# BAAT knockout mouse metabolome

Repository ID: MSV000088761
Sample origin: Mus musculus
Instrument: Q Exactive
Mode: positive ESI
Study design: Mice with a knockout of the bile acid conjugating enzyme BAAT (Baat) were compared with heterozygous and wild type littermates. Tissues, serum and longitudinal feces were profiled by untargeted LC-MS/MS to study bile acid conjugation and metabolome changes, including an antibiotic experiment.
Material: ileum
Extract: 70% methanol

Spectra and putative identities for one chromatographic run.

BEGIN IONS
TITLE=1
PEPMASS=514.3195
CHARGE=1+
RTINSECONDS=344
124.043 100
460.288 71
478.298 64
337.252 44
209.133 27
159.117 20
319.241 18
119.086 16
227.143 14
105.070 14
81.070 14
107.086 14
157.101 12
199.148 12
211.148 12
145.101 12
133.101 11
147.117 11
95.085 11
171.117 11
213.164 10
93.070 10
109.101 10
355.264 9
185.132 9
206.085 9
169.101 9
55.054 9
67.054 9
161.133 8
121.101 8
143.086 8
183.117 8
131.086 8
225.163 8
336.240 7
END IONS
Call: C27H48NO6S+; most likely C27H47NO6S as [M+H]+. No structure assigned. Class: Steroids and steroid derivatives.
Assigned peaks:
55.054 C4H7+
67.054 C5H7+
81.070 C6H9+
93.070 C7H9+
95.085 C7H11+
105.070 C8H9+
107.086 C8H11+
109.101 C8H13+
119.086 C9H11+
121.101 C9H13+
124.043 C3H10NO2S+
131.086 C10H11+
133.101 C10H13+
143.086 C11H11+
145.101 C11H13+
147.117 C11H15+
157.101 C12H13+
159.117 C12H15+
161.133 C12H17+
169.101 C13H13+
171.117 C13H15+
183.117 C14H15+
185.132 C14H17+
199.148 C15H19+
206.085 C8H16NO3S+
209.133 C16H17+
211.148 C16H19+
213.164 C16H21+
225.163 C17H21+
227.143 C16H19O+
319.241 C24H31+
337.252 C24H33O+
355.264 C24H35O2+
460.288 C27H42NO3S+ loss of 3 H2O
478.298 C27H44NO4S+ loss of 2 H2O
Possible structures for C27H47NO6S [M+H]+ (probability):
CC(CCC(=O)NCCS(C)(=O)=O)C1CCC2C3C(O)CC4CC(O)CCC4(C)C3CC(O)C12C (45%)
CC(CCC(=O)NCCS(C)(=O)=O)C1CCC2C3C(O)C(O)C4CC(O)CCC4(C)C3CCC12C (in silico) (4%)
something else (51%)

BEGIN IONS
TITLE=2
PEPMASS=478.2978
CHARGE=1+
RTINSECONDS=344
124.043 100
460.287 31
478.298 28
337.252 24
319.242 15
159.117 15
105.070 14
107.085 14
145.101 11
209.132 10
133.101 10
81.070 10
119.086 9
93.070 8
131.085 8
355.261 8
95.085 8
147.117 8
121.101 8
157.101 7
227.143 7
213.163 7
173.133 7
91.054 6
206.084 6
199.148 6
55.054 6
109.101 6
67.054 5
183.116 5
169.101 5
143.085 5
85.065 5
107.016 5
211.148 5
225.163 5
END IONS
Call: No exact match. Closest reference: (((3a,4b,7a)-3,4,7-trihydroxy-24-oxocholan-24-yl)amino)ethanesulfonic acid, CC(CCC(=O)NCCS(=O)(=O)O)C1CCC2C3C(O)CC4C(O)C(O)CCC4(C)C3CCC12C ([M+H-2H2O]+ 480.2778), shifted by -1.9793 (+CH2 -O). Ion formula C27H44NO4S+. The link is tentative. May be an in-source fragment of 1.
Assigned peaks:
55.054 C4H7+
67.054 C5H7+
81.070 C6H9+
85.065 C5H9O+
91.054 C7H7+
93.070 C7H9+
95.085 C7H11+
105.070 C8H9+
107.085 C8H11+
109.101 C8H13+
119.086 C9H11+
121.101 C9H13+
124.043 C3H10NO2S+
131.085 C10H11+
133.101 C10H13+
143.085 C11H11+
145.101 C11H13+
147.117 C11H15+
157.101 C12H13+
159.117 C12H15+
173.133 C13H17+
183.116 C14H15+
199.148 C15H19+
206.084 C8H16NO3S+
209.132 C16H17+
211.148 C16H19+
213.163 C16H21+
225.163 C17H21+
319.242 C24H31+
337.252 C24H33O+
478.298 precursor

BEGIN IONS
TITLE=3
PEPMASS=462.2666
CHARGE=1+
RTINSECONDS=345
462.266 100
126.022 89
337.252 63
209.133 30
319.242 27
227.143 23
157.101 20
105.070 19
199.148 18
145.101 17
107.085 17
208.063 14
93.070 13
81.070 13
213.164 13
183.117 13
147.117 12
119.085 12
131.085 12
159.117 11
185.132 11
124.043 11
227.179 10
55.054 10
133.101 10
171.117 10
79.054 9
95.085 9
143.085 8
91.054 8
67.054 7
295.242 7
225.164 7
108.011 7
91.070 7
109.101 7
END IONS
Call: Level 3: related to the [M+H-2H2O]+ ion of (((7a,12b)-7,12-dihydroxy-24-oxocholan-24-yl)amino)ethanesulfonic acid, CC(CCC(=O)NCCS(=O)(=O)O)C1CCC2C3C(O)CC4CCCCC4(C)C3CC(O)C12C, with -H2 (-2.0157 Da). Ion formula C26H40NO4S+. The scaffold is a hypothesis.
Assigned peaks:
55.054 C4H7+
67.054 C5H7+
79.054 C6H7+
81.070 C6H9+
91.054 C7H7+
93.070 C7H9+
95.085 C7H11+
105.070 C8H9+
107.085 C8H11+
108.011 C2H6NO2S+
109.101 C8H13+
119.085 C9H11+
126.022 C2H8NO3S+
131.085 C10H11+
133.101 C10H13+
143.085 C11H11+
145.101 C11H13+
147.117 C11H15+
157.101 C12H13+
159.117 C12H15+
171.117 C13H15+
183.117 C14H15+
185.132 C14H17+
199.148 C15H19+
208.063 C7H14NO4S+
209.133 C16H17+
213.164 C16H21+
225.164 C17H21+
227.143 C16H19O+
227.179 C17H23+
319.242 C24H31+
337.252 C24H33O+
462.266 precursor

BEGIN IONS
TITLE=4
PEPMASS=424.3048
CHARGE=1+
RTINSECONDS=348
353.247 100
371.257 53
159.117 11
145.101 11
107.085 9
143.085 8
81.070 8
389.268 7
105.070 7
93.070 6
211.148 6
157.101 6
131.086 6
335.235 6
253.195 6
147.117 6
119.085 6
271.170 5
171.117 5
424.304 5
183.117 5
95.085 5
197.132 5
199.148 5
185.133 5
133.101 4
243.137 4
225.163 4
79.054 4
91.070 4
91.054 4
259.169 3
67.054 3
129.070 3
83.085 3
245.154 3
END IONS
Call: Formula C24H38O5, ion [M+NH4]+. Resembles 3-Dehydrocholic acid (OC1CC2CC(=O)CCC2(C)C2CC(O)C3(C)C(C(C)CCC(=O)O)CCC3C12) but not peak for peak; possibly an isomer.
Assigned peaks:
67.054 C5H7+
79.054 C6H7+
81.070 C6H9+
93.070 C7H9+
95.085 C7H11+
105.070 C8H9+
107.085 C8H11+
119.085 C9H11+
131.086 C10H11+
133.101 C10H13+
143.085 C11H11+
145.101 C11H13+
147.117 C11H15+
157.101 C12H13+
159.117 C12H15+
171.117 C13H15+
183.117 C14H15+
185.133 C14H17+
197.132 C15H17+
199.148 C15H19+
211.148 C16H19+
353.247 C24H33O2+ loss of H9NO3
371.257 C24H35O3+ loss of 2 H2O + NH3
424.304 precursor

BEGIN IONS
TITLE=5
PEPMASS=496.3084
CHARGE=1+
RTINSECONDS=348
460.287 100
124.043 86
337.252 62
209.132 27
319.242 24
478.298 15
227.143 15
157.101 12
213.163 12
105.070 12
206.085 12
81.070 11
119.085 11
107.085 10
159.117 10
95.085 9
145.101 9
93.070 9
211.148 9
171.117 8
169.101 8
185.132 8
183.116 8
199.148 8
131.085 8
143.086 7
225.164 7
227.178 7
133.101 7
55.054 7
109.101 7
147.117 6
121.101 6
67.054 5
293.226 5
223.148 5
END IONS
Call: The ion is C27H46NO5S+. Class: Steroids and steroid derivatives.
Assigned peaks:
55.054 C4H7+
67.054 C5H7+
81.070 C6H9+
93.070 C7H9+
95.085 C7H11+
105.070 C8H9+
107.085 C8H11+
109.101 C8H13+
119.085 C9H11+
121.101 C9H13+
124.043 C3H10NO2S+
131.085 C10H11+
133.101 C10H13+
143.086 C11H11+
145.101 C11H13+
147.117 C11H15+
157.101 C12H13+
159.117 C12H15+
169.101 C13H13+
171.117 C13H15+
183.116 C14H15+
185.132 C14H17+
199.148 C15H19+
206.085 C8H16NO3S+
209.132 C16H17+
211.148 C16H19+
213.163 C16H21+
223.148 C17H19+
225.164 C17H21+
227.143 C16H19O+
319.242 C24H31+
337.252 C24H33O+
460.287 C27H42NO3S+ loss of 2 H2O
478.298 C27H44NO4S+ loss of H2O

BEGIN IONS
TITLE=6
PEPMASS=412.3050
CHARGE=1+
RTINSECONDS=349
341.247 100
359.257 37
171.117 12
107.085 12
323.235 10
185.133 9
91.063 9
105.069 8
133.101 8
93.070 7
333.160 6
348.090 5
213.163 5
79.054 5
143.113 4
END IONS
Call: The ion is C23H42NO5+.
Assigned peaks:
79.054 C6H7+
93.070 C7H9+
105.069 C8H9+
107.085 C8H11+
133.101 C10H13+
171.117 C13H15+
185.133 C14H17+
213.163 C16H21+
341.247 C23H33O2+ loss of H9NO3
359.257 C23H35O3+ loss of 2 H2O + NH3

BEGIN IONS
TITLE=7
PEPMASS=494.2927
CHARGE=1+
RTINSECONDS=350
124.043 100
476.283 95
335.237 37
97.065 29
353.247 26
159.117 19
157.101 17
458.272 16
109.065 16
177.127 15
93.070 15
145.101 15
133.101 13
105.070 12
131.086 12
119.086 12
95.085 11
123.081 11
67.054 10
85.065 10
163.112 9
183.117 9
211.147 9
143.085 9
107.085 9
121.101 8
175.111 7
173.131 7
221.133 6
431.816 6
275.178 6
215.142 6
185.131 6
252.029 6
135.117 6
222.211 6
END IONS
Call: C27H44NO5S+; most likely C27H43NO5S as [M+H]+. No structure assigned. Class: Steroids and steroid derivatives.
Assigned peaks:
67.054 C5H7+
85.065 C5H9O+
93.070 C7H9+
95.085 C7H11+
97.065 C6H9O+
105.070 C8H9+
107.085 C8H11+
109.065 C7H9O+
119.086 C9H11+
121.101 C9H13+
123.081 C8H11O+
124.043 C3H10NO2S+
131.086 C10H11+
133.101 C10H13+
135.117 C10H15+
143.085 C11H11+
145.101 C11H13+
157.101 C12H13+
159.117 C12H15+
163.112 C11H15O+
173.131 C13H17+
175.111 C12H15O+
177.127 C12H17O+
183.117 C14H15+
185.131 C14H17+
215.142 C15H19O+
221.133 C17H17+
335.237 C24H31O+
353.247 C24H33O2+
458.272 C27H40NO3S+ loss of 2 H2O
476.283 C27H42NO4S+ loss of H2O
Possible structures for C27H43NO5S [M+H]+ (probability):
CC(CCC(=O)NCCS(C)(=O)=O)C1CCC2C3C(O)CC4=CC(=O)CCC4(C)C3CCC12C (in silico) (18%)
something else (82%)

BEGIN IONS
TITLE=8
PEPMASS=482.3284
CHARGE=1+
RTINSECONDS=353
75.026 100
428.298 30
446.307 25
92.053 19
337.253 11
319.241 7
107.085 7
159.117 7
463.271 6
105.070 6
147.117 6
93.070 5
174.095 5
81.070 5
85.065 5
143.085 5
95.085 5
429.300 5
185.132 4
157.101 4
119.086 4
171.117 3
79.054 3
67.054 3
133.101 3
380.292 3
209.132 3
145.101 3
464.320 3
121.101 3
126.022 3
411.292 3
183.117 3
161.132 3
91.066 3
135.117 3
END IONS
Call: C27H48NO4S+; most likely C27H47NO4S as [M+H]+. No structure assigned. Class: Steroids and steroid derivatives.
Assigned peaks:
75.026 C3H7S+
81.070 C6H9+
85.065 C5H9O+
92.053 C3H10NS+
93.070 C7H9+
95.085 C7H11+
105.070 C8H9+
107.085 C8H11+
143.085 C11H11+
147.117 C11H15+
159.117 C12H15+
174.095 C8H16NOS+
185.132 C14H17+
319.241 C24H31+
337.253 C24H33O+
428.298 C27H42NOS+ loss of 3 H2O
446.307 C27H44NO2S+ loss of 2 H2O
Possible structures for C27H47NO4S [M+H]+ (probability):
CSCCNC(=O)CCC(C)C1CCC2C3C(O)CC4CC(O)CCC4(C)C3CC(O)C12C (45%)
CSCCNC(=O)CCC(C)C1CCC2C3C(O)C(O)C4CC(O)CCC4(C)C3CCC12C (14%)
CSCCNC(=O)CCC(C)C1C(O)CC2C3C(O)CC4CC(O)CCC4(C)C3CCC21C (in silico) (3%)
something else (38%)

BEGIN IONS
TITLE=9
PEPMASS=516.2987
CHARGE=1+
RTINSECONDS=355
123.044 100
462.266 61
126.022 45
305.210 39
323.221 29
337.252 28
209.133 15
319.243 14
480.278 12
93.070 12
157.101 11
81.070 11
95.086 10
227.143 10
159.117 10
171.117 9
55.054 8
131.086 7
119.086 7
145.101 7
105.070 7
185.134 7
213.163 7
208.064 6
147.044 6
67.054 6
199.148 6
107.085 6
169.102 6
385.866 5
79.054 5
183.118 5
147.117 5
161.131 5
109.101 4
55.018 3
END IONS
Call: The ion is C26H46NO7S+. Class: Steroids and steroid derivatives.
Assigned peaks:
55.054 C4H7+
67.054 C5H7+
79.054 C6H7+
81.070 C6H9+
93.070 C7H9+
95.086 C7H11+
105.070 C8H9+
107.085 C8H11+
109.101 C8H13+
119.086 C9H11+
123.044 C7H7O2+
126.022 C2H8NO3S+
131.086 C10H11+
145.101 C11H13+
147.044 C9H7O2+
147.117 C11H15+
157.101 C12H13+
159.117 C12H15+
161.131 C12H17+
169.102 C13H13+
171.117 C13H15+
199.148 C15H19+
208.064 C7H14NO4S+
209.133 C16H17+
213.163 C16H21+
227.143 C16H19O+
305.210 C19H29O3+
319.243 C24H31+
323.221 C19H31O4+
337.252 C24H33O+
462.266 C26H40NO4S+ loss of 3 H2O
480.278 C26H42NO5S+ loss of 2 H2O

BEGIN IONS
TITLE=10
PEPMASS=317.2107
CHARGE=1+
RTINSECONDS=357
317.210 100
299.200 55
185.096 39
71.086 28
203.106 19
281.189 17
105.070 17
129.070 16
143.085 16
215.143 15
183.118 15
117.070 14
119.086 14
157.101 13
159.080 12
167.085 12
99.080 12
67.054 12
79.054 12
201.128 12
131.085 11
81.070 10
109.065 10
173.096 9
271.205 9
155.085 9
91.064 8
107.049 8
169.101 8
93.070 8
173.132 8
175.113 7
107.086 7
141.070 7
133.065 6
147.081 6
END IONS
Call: The ion is C20H29O3+. May be an in-source fragment.
Assigned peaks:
67.054 C5H7+
71.086 C5H11+
79.054 C6H7+
81.070 C6H9+
93.070 C7H9+
99.080 C6H11O+
105.070 C8H9+
107.049 C7H7O+
107.086 C8H11+
109.065 C7H9O+
117.070 C9H9+
119.086 C9H11+
129.070 C10H9+
131.085 C10H11+
133.065 C9H9O+
141.070 C11H9+
143.085 C11H11+
147.081 C10H11O+
155.085 C12H11+
157.101 C12H13+
159.080 C11H11O+
167.085 C13H11+
169.101 C13H13+
173.096 C12H13O+
173.132 C13H17+
183.118 C14H15+
185.096 C13H13O+
201.128 C14H17O+
203.106 C13H15O2+
215.143 C15H19O+
271.205 C19H27O+ loss of CH2O2
281.189 C20H25O+ loss of 2 H2O
299.200 C20H27O2+ loss of H2O
317.210 precursor

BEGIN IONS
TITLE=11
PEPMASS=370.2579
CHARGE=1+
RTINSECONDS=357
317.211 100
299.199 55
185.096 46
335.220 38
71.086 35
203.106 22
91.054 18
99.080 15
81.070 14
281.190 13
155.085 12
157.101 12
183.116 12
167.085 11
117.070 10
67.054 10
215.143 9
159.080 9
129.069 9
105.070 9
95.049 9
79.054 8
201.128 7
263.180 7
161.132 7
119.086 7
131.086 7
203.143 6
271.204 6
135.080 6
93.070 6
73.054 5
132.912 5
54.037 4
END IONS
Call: C20H36NO5+; most likely C20H32O5 as [M+NH4]+. No structure assigned.
Assigned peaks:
67.054 C5H7+
71.086 C5H11+
79.054 C6H7+
81.070 C6H9+
91.054 C7H7+
93.070 C7H9+
95.049 C6H7O+
99.080 C6H11O+
105.070 C8H9+
117.070 C9H9+
119.086 C9H11+
129.069 C10H9+
131.086 C10H11+
135.080 C9H11O+
155.085 C12H11+
157.101 C12H13+
159.080 C11H11O+
161.132 C12H17+
167.085 C13H11+
183.116 C14H15+
185.096 C13H13O+
201.128 C14H17O+
203.106 C13H15O2+
203.143 C14H19O+
271.204 C19H27O+ loss of CH9NO4
281.190 C20H25O+ loss of H11NO4
299.199 C20H27O2+ loss of H9NO3
317.211 C20H29O3+ loss of 2 H2O + NH3
Possible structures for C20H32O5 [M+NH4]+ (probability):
13,14-dihydro-15-keto Prostaglandin E2, CCCCCC(=O)CCC1C(O)CC(=O)C1CC=CCCCC(=O)O (32%)
something else (68%)

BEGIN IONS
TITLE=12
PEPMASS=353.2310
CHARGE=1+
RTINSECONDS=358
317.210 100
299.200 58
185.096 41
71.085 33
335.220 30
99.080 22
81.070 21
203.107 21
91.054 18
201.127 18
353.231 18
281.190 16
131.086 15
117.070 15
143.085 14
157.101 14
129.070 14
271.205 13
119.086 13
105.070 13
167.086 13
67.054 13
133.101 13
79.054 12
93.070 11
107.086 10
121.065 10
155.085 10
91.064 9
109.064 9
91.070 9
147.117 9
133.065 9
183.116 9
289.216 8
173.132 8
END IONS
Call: C20H33O5+; most likely C20H32O5 as [M+H]+. No structure assigned.
Assigned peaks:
67.054 C5H7+
71.085 C5H11+
79.054 C6H7+
81.070 C6H9+
91.054 C7H7+
93.070 C7H9+
99.080 C6H11O+
105.070 C8H9+
107.086 C8H11+
109.064 C7H9O+
117.070 C9H9+
119.086 C9H11+
121.065 C8H9O+
129.070 C10H9+
131.086 C10H11+
133.065 C9H9O+
133.101 C10H13+
143.085 C11H11+
147.117 C11H15+
155.085 C12H11+
157.101 C12H13+
167.086 C13H11+
173.132 C13H17+
183.116 C14H15+
185.096 C13H13O+
271.205 C19H27O+ loss of CH6O4
281.190 C20H25O+ loss of H8O4
289.216 C19H29O2+ loss of CH2O2 + H2O
299.200 C20H27O2+ loss of 3 H2O
317.210 C20H29O3+ loss of 2 H2O
335.220 C20H31O4+ loss of H2O
353.231 precursor
Possible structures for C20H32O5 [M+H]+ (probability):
13,14-dihydro-15-keto Prostaglandin E2, CCCCCC(=O)CCC1C(O)CC(=O)C1CC=CCCCC(=O)O (30%)
something else (70%)
